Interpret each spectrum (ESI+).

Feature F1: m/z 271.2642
above 50% of base peak: [271.2632 [C17H35O2+ (precursor)]]
20-50%: [117.0915 [C6H13O2+ loss of C11H22] 103.0760 [C5H11O2+ loss of C12H24] 71.0865 [C5H11+] 69.0709 [C5H9+] 57.0710 [C4H9+]]
5-20%: [131.1066 [C7H15O2+ loss of C10H20] 121.1014 [C9H13+ loss of C8H22O2] 97.1018 [C7H13+ loss of C10H22O2] 97.0653 [C6H9O+ loss of C11H26O] 95.0861 [C7H11+ loss of C10H24O2] 93.0706 [C7H9+ loss of C10H26O2] 89.0604 85.1020 [C6H13+ loss of C11H22O2] 83.0864 [C6H11+ loss of C11H24O2] 81.0707 [C6H9+ loss of C11H26O2] 73.0657 [C4H9O+ loss of C13H26O] 55.0553 [C4H7+]]
below 5%: [149.1324 [C11H17+ loss of C6H18O2] 135.1169 [C10H15+ loss of C7H20O2] 111.0808 [C7H11O+ loss of C10H24O] 109.1018 [C8H13+ loss of C9H22O2]]
Result: Likely formula C17H34O2 ([M+H]+, ion C17H35O2+). Class: Fatty Acyls. Retention time: 398 s.
Ranked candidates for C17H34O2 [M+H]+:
Methyl hexadecanoate, CCCCCCCCCCCCCCCC(=O)OC 38%
none of these 62%

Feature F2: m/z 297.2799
above 50% of base peak: [283.0308 247.2411 149.1328 [C11H17+ loss of C8H20O2] 135.1171 [C10H15+ loss of C9H22O2] 121.1017 [C9H13+ loss of C10H24O2] 111.1172 [C8H15+ loss of C11H22O2] 107.0862 [C8H11+ loss of C11H26O2] 97.1020 [C7H13+] 95.0861 [C7H11+] 83.0862 [C6H11+] 81.0706 [C6H9+] 71.0864 [C5H11+] 69.0709 [C5H9+] 57.0710 [C4H9+]]
20-50%: [281.0518 163.1485 [C12H19+ loss of C7H18O2] 125.0971 [C8H13O+ loss of C11H24O] 111.0807 [C7H11O+ loss of C12H26O] 109.1020 [C8H13+ loss of C11H24O2] 55.0553 [C4H7+]]
5-20%: [265.2524 97.0657 [C6H9O+]]
Result: Ion formula C19H37O2+; adduct and structure open. Class: Fatty Acyls. Retention time: 397 s.

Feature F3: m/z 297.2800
above 50% of base peak: [283.0316 281.0532 265.2536 [C18H33O+ loss of CH4O] 247.2421 135.1175 [C10H15+ loss of C9H22O2] 121.1017 [C9H13+ loss of C10H24O2] 111.1176 [C8H15+ loss of C11H22O2] 107.0865 [C8H11+ loss of C11H26O2] 97.1019 [C7H13+] 95.0865 [C7H11+] 83.0863 [C6H11+] 81.0710 [C6H9+] 69.0711 [C5H9+] 57.0709 [C4H9+]]
20-50%: [177.1642 153.1280 [C10H17O+ loss of C9H20O] 149.1334 [C11H17+ loss of C8H20O2] 139.1124 [C9H15O+ loss of C10H22O] 125.0964 [C8H13O+ loss of C11H24O] 109.1021 [C8H13+ loss of C11H24O2] 85.1023 [C6H13+] 71.0867 [C5H11+]]
Result: Ion formula C19H37O2+; adduct and structure open. Class: Fatty Acyls. Retention time: 398 s.

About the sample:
Source: Streptomyces coelicolor
MS platform: Diones UltiMate 3000
Study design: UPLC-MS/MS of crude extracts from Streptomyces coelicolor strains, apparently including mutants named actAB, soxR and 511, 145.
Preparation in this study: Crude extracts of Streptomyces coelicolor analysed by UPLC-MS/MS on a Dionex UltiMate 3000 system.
Data set: Streptomyces data August 2019
Repository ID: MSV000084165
